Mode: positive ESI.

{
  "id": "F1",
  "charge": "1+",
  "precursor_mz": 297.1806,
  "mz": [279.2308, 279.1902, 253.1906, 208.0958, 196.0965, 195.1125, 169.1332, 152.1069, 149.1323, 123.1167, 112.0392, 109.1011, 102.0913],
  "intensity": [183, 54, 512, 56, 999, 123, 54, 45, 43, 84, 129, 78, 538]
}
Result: Ion formula C15H25N2O4+; adduct and structure open. Retention time: 6.8 min.
Fragment ions: 102.0913 = C5H12NO+ (loss of C10H13NO3); 109.1011 = C8H13+ (loss of C7H12N2O4); 112.0392 = C5H6NO2+ (loss of C10H19NO2); 123.1167 = C9H15+ (loss of C6H10N2O4); 149.1323 = C11H17+ (loss of C4H8N2O4); 152.1069 = C9H14NO+ (loss of C6H11NO3); 169.1332 = C9H17N2O+ (loss of C6H8O3); 195.1125 = C10H15N2O2+ (loss of C5H10O2); 196.0965 = C10H14NO3+ (loss of C5H11NO); 208.0958 = C11H14NO3+ (loss of C4H11NO); 253.1906 = C14H25N2O2+ (loss of CO2)

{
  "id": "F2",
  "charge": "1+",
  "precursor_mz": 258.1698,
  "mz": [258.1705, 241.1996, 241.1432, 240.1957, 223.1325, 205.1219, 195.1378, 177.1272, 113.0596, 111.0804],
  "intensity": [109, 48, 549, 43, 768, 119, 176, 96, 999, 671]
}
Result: Ion formula C13H24NO4+; adduct and structure open. Class: Lactones. Retention time: 5.3 min.
Fragment ions: 111.0804 = C7H11O+ (loss of C6H13NO3); 113.0596 = C6H9O2+ (loss of C7H15NO2); 177.1272 = C12H17O+ (loss of CH7NO3); 195.1378 = C12H19O2+ (loss of CH5NO2); 205.1219 = C13H17O2+ (loss of 2 H2O + NH3); 223.1325 = C13H19O3+ (loss of H2O + NH3); 241.1432 = C13H21O4+ (loss of NH3); 258.1705 = precursor

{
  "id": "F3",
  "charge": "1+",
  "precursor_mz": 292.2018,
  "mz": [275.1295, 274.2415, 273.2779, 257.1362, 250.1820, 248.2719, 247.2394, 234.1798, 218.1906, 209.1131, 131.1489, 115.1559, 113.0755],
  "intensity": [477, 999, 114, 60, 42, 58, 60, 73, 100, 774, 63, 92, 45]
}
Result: No confident match or formula. Retention time: 5.5 min.

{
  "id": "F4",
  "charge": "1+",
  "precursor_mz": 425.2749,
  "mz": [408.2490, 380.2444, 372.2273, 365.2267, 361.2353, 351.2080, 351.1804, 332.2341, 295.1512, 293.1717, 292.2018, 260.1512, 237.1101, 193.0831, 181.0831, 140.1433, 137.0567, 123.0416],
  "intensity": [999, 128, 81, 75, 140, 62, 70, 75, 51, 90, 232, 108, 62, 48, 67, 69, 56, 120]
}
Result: The ion is best explained as C21H37N4O5+. Retention time: 6.6 min.
Fragment ions: 140.1433 = C9H18N+; 260.1512 = C15H20N2O2+•; 292.2018 = C16H26N3O2+ (loss of C5H11NO3); 332.2341 = C19H30N3O2+ (loss of C2H7NO3); 361.2353 = C20H31N3O3+•; 372.2273 = C21H30N3O3+ (loss of 2 H2O + NH3); 408.2490 = C21H34N3O5+ (loss of NH3)

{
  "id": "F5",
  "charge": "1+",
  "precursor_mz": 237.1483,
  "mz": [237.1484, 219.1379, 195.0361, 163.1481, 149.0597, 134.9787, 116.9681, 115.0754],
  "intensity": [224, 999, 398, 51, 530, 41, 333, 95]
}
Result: Ion C14H21O3+, likely [M+H]+ of C14H20O3; structure open. Class: Organooxygen compounds. Retention time: 6.7 min.
Fragment ions: 115.0754 = C6H11O2+ (loss of C8H10O); 149.0597 = C9H9O2+ (loss of C5H12O); 163.1481 = C12H19+ (loss of C2H2O3); 219.1379 = C14H19O2+ (loss of H2O); 237.1484 = precursor

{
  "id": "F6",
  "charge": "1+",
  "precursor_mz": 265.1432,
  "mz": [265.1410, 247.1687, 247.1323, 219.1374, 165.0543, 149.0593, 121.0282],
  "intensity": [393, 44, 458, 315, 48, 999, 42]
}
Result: Ion formula C15H21O4+; adduct and structure open. Retention time: 5.2 min.
Fragment ions: 121.0282 = C7H5O2+ (loss of C8H16O2); 149.0593 = C9H9O2+ (loss of C6H12O2); 165.0543 = C9H9O3+ (loss of C6H12O); 219.1374 = C14H19O2+ (loss of CH2O2); 247.1323 = C15H19O3+ (loss of H2O); 265.1410 = precursor

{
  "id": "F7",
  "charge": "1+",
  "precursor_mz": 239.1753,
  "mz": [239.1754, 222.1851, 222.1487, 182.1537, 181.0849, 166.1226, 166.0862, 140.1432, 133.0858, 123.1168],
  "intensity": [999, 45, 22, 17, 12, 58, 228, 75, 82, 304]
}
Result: Best ion formula, uncertain: C13H23N2O2+. Retention time: 3.9 min.
Possible structures for C13H22N2O2 [M+H]+ (probability): 18% 1-(2,2,6,6-tetramethylpiperidin-4-yl)pyrrolidine-2,5-dione, CC1(C)CC(N2C(=O)CCC2=O)CC(C)(C)N1; 4% 1-(2,2,6,6-tetramethylpiperidin-4-yl)pyrrolidine-2,4-dione, CC1(C)CC(N2CC(=O)CC2=O)CC(C)(C)N1; 78% other
Fragment ions: 123.1168 = C9H15+ (loss of C4H8N2O2); 140.1432 = C9H18N+ (loss of C4H5NO2); 166.0862 = C9H12NO2+ (loss of C4H11N); 166.1226 = C10H16NO+ (loss of C3H7NO); 182.1537 = C11H20NO+ (loss of C2H3NO); 222.1487 = C13H20NO2+ (loss of NH3); 239.1754 = precursor

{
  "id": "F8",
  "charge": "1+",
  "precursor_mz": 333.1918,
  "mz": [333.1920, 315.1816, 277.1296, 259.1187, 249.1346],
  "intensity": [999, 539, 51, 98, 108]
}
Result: Ion C17H25N4O3+, likely [M+H]+ of C17H24N4O3; structure open. Retention time: 6.9 min.
Possible structures for C17H24N4O3 [M+H]+ (probability): 13% CN(C)c1cc2c(cc1NC(=O)C(C)(C)C)n(C)c(=O)c(=O)n2C; 7% CC(C)c1cnc2c(c1NC(=O)C(C)(C)C)c(=O)n(C)c(=O)n2C; 5% CCCc1cnc2c(c1NC(=O)C(C)(C)C)c(=O)n(C)c(=O)n2C; 75% other
Fragment ions: 249.1346 = C12H17N4O2+ (loss of C5H8O); 259.1187 = C13H15N4O2+ (loss of C4H10O); 277.1296 = C13H17N4O3+ (loss of C4H8); 315.1816 = C17H23N4O2+ (loss of H2O); 333.1920 = precursor

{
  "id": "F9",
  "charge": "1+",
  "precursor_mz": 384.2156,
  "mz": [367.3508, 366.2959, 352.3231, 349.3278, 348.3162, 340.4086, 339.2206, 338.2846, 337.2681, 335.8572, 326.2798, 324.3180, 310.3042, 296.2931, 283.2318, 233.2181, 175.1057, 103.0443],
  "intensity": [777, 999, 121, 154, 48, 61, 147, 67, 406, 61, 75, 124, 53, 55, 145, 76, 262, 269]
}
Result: Unknown. Retention time: 7.4 min.

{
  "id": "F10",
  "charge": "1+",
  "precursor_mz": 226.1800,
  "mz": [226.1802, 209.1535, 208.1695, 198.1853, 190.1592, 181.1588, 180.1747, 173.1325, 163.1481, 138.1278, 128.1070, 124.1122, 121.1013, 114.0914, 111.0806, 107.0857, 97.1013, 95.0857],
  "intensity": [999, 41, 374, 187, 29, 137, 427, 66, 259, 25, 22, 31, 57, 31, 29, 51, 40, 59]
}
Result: Ion formula C13H24NO2+; adduct and structure open. Retention time: 4.0 min.
Fragment ions: 95.0857 = C7H11+ (loss of C6H13NO2); 97.1013 = C7H13+ (loss of C6H11NO2); 107.0857 = C8H11+ (loss of C5H13NO2); 111.0806 = C7H11O+ (loss of C6H13NO); 114.0914 = C6H12NO+ (loss of C7H12O); 121.1013 = C9H13+ (loss of C4H11NO2); 124.1122 = C8H14N+ (loss of C5H10O2); 128.1070 = C7H14NO+ (loss of C6H10O); 138.1278 = C9H16N+ (loss of C4H8O2); 163.1481 = C12H19+ (loss of CH5NO2); 173.1325 = C13H17+ (loss of 2 H2O + NH3); 180.1747 = C12H22N+ (loss of CH2O2); 181.1588 = C12H21O+ (loss of CH3NO); 190.1592 = C13H20N+ (loss of 2 H2O); 198.1853 = C12H24NO+ (loss of CO); 208.1695 = C13H22NO+ (loss of H2O); 209.1535 = C13H21O2+ (loss of NH3); 226.1802 = precursor

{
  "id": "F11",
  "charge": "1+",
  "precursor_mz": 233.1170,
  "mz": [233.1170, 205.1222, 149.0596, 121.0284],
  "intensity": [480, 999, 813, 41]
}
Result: Ion formula C14H17O3+; adduct and structure open. Class: Organooxygen compounds. Retention time: 4.1 min.
Fragment ions: 121.0284 = C7H5O2+ (loss of C7H12O); 149.0596 = C9H9O2+ (loss of C5H8O); 205.1222 = C13H17O2+ (loss of CO); 233.1170 = precursor

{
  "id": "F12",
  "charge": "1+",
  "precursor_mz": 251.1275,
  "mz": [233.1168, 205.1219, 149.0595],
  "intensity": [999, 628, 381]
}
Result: Ion C14H19O4+, likely [M+H]+ of C14H18O4; structure open. Retention time: 4.1 min.
Possible structures for C14H18O4 [M+H]+ (probability): 22% 5-(4-ethoxyphenyl)-3-methyl-5-oxopentanoic acid, CCOc1ccc(C(=O)CC(C)CC(=O)O)cc1; 17% 6-(4-ethoxyphenyl)-6-oxohexanoic acid, CCOc1ccc(C(=O)CCCCC(=O)O)cc1; 61% other
Fragment ions: 149.0595 = C9H9O2+ (loss of C5H10O2); 205.1219 = C13H17O2+ (loss of CH2O2); 233.1168 = C14H17O3+ (loss of H2O)

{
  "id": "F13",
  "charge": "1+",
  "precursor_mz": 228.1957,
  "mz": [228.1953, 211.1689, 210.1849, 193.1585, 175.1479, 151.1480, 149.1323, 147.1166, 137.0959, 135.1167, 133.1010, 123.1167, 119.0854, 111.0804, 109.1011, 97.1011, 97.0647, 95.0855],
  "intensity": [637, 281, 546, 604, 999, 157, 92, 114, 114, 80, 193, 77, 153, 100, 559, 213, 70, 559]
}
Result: Ion formula C13H26NO2+; adduct and structure open. Class: Fatty Acyls. Retention time: 7.2 min.
Fragment ions: 95.0855 = C7H11+ (loss of C6H15NO2); 97.0647 = C6H9O+ (loss of C7H17NO); 97.1011 = C7H13+ (loss of C6H13NO2); 109.1011 = C8H13+ (loss of C5H13NO2); 111.0804 = C7H11O+ (loss of C6H15NO); 119.0854 = C9H11+ (loss of C4H15NO2); 123.1167 = C9H15+ (loss of C4H11NO2); 133.1010 = C10H13+ (loss of C3H13NO2); 135.1167 = C10H15+ (loss of C3H11NO2); 147.1166 = C11H15+ (loss of C2H11NO2); 149.1323 = C11H17+ (loss of C2H9NO2); 151.1480 = C11H19+ (loss of C2H7NO2); 175.1479 = C13H19+ (loss of 2 H2O + NH3); 193.1585 = C13H21O+ (loss of H2O + NH3); 210.1849 = C13H24NO+ (loss of H2O); 211.1689 = C13H23O2+ (loss of NH3); 228.1953 = precursor

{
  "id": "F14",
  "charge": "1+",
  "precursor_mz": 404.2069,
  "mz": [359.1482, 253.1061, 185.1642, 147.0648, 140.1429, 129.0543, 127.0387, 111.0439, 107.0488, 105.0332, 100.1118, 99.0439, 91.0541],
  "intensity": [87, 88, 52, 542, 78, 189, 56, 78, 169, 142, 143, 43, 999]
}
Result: Ion formula C22H30NO6+; adduct and structure open. Retention time: 6.0 min.
Fragment ions: 91.0541 = C7H7+; 99.0439 = C5H7O2+; 105.0332 = C7H5O+; 107.0488 = C7H7O+; 111.0439 = C6H7O2+; 127.0387 = C6H7O3+; 129.0543 = C6H9O3+; 147.0648 = C6H11O4+; 253.1061 = C13H17O5+ (loss of C9H13NO); 359.1482 = C20H23O6+ (loss of C2H7N)

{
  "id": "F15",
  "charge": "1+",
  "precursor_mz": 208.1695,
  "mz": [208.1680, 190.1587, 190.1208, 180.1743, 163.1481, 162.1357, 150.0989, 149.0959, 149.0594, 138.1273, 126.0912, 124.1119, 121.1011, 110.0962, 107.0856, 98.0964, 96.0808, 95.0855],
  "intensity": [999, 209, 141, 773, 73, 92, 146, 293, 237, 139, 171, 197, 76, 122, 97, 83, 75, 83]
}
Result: Ion formula C13H22NO+; adduct and structure open. Retention time: 5.5 min.
Fragment ions: 95.0855 = C7H11+ (loss of C6H11NO); 96.0808 = C6H10N+ (loss of C7H12O); 98.0964 = C6H12N+ (loss of C7H10O); 107.0856 = C8H11+ (loss of C5H11NO); 110.0962 = C7H12N+ (loss of C6H10O); 121.1011 = C9H13+ (loss of C4H9NO); 124.1119 = C8H14N+ (loss of C5H8O); 126.0912 = C7H12NO+ (loss of C6H10); 138.1273 = C9H16N+ (loss of C4H6O); 149.0959 = C10H13O+ (loss of C3H9N); 163.1481 = C12H19+ (loss of CH3NO); 180.1743 = C12H22N+ (loss of CO); 190.1587 = C13H20N+ (loss of H2O); 208.1680 = precursor

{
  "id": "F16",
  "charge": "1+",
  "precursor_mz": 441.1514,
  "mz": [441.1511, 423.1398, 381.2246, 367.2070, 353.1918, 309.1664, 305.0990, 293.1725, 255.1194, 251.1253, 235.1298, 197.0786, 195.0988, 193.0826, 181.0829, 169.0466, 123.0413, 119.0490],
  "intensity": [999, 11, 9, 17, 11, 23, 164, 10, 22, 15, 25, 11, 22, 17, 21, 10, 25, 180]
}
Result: Ion C22H26NaO8+, likely [M+Na]+ of C22H26O8; structure open. Class: Benzene and substituted derivatives. Retention time: 6.3 min.
Possible structures for C22H26O8 [M+Na]+ (probability): 13% Cc1ccc(C(=O)OCC(O)C(O)C(O)C(O)COC(=O)c2ccc(C)cc2)cc1 (in silico); 3% O=C(Cc1ccccc1)OCC(O)C(O)C(O)C(O)COC(=O)Cc1ccccc1; 84% other
Fragment ions: 119.0490 = C8H7O+; 123.0413 = C5H8NaO2+; 169.0466 = C6H10NaO4+; 181.0829 = C8H14NaO3+; 193.0826 = C9H14NaO3+; 195.0988 = C9H16NaO3+; 197.0786 = C8H14NaO4+; 235.1298 = C12H20NaO3+; 251.1253 = C12H20NaO4+ (loss of C10H6O4); 255.1194 = C11H20NaO5+ (loss of C11H6O3); 305.0990 = C14H18NaO6+ (loss of C8H8O2); 423.1398 = C22H24NaO7+ (loss of H2O); 441.1511 = precursor

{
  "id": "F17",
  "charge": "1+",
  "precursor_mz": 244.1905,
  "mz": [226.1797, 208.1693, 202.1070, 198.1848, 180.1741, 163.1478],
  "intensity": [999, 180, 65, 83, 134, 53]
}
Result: Ion C13H26NO3+, likely [M+H]+ of C13H25NO3; structure open. Retention time: 4.1 min.
Possible structures for C13H25NO3 [M+H]+ (probability): 8% 13-amino-13-oxotridecanoic acid, NC(=O)CCCCCCCCCCCC(=O)O (in silico); 5% N-Undecanoylglycine, CCCCCCCCCCC(=O)NCC(=O)O; 4% NCCCC(=O)CCCCCCCCC(=O)O (in silico); 83% other
Fragment ions: 163.1478 = C12H19+ (loss of CH7NO3); 180.1741 = C12H22N+ (loss of CH2O2 + H2O); 198.1848 = C12H24NO+ (loss of CH2O2); 208.1693 = C13H22NO+ (loss of 2 H2O); 226.1797 = C13H24NO2+ (loss of H2O)

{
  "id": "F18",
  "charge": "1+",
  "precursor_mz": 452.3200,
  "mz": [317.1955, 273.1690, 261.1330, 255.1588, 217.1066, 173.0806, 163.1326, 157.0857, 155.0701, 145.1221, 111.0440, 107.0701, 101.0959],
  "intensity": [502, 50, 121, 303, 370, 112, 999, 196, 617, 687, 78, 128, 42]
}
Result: [M+NH4]+ of C22H42O8: Bis[2-(2-butoxyethoxy)ethyl] hexandioate, CCCCOCCOCCOC(=O)CCCCC(=O)OCCOCCOCCCC, or an isomer much like it. Retention time: 6.5 min.
Possible structures for C22H42O8 [M+NH4]+ (probability): 36% Bis[2-(2-butoxyethoxy)ethyl] hexandioate, CCCCOCCOCCOC(=O)CCCCC(=O)OCCOCCOCCCC; 7% bis[2-[2-(2-methylpropoxy)ethoxy]ethyl] hexanedioate, CC(C)COCCOCCOC(=O)CCCCC(=O)OCCOCCOCC(C)C; 3% bis[2-(2-butoxyethoxy)ethyl] 3-methylpentanedioate, CCCCOCCOCCOC(=O)CC(C)CC(=O)OCCOCCOCCCC; 54% other
Fragment ions: 101.0959 = C6H13O+; 107.0701 = C4H11O3+; 111.0440 = C6H7O2+; 145.1221 = C8H17O2+; 155.0701 = C8H11O3+; 157.0857 = C8H13O3+; 163.1326 = C8H19O3+; 173.0806 = C8H13O4+; 217.1066 = C10H17O5+

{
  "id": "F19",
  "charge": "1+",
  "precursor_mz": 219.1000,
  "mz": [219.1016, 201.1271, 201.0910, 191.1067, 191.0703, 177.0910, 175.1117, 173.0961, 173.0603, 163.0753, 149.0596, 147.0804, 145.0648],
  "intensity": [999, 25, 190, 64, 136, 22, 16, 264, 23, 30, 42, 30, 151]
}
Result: Ion formula C13H15O3+; adduct and structure open. Retention time: 6.6 min.
Fragment ions: 145.0648 = C10H9O+ (loss of C3H6O2); 147.0804 = C10H11O+ (loss of C3H4O2); 149.0596 = C9H9O2+ (loss of C4H6O); 163.0753 = C10H11O2+ (loss of C3H4O); 173.0603 = C11H9O2+ (loss of C2H6O); 173.0961 = C12H13O+ (loss of CH2O2); 175.1117 = C12H15O+ (loss of CO2); 177.0910 = C11H13O2+ (loss of C2H2O); 191.0703 = C11H11O3+ (loss of C2H4); 191.1067 = C12H15O2+ (loss of CO); 201.0910 = C13H13O2+ (loss of H2O); 219.1016 = precursor

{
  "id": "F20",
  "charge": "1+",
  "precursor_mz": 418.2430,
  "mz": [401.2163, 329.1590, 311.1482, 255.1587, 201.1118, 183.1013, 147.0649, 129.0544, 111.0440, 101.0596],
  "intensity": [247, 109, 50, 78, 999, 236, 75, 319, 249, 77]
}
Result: [M+NH4]+ of C20H32O8. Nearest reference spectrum (AA-BD)2 cylic, O=C1CCCCC(=O)OCCCCOC(=O)CCCCC(=O)OCCCCO1; the fit is partial, so an isomer is as likely. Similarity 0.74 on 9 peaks. Retention time: 7.5 min.
Fragment ions: 101.0596 = C5H9O2+; 111.0440 = C6H7O2+; 129.0544 = C6H9O3+; 147.0649 = C6H11O4+; 183.1013 = C10H15O3+; 201.1118 = C10H17O4+; 255.1587 = C14H23O4+ (loss of C6H13NO4); 401.2163 = C20H33O8+ (loss of NH3)

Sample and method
Sample origin: Homo sapiens
Mass spectrometer: LTQ Orbitrap Velos
Sample: material: primary human airway epithelial cells; method: lipidomics, positive mode, LTQ Orbitrap Velos, HSS T3 column; treatment: icMERS-CoV infection; time: 0 h; extract: MPLEx chloroform/methanol, organic phase
Project: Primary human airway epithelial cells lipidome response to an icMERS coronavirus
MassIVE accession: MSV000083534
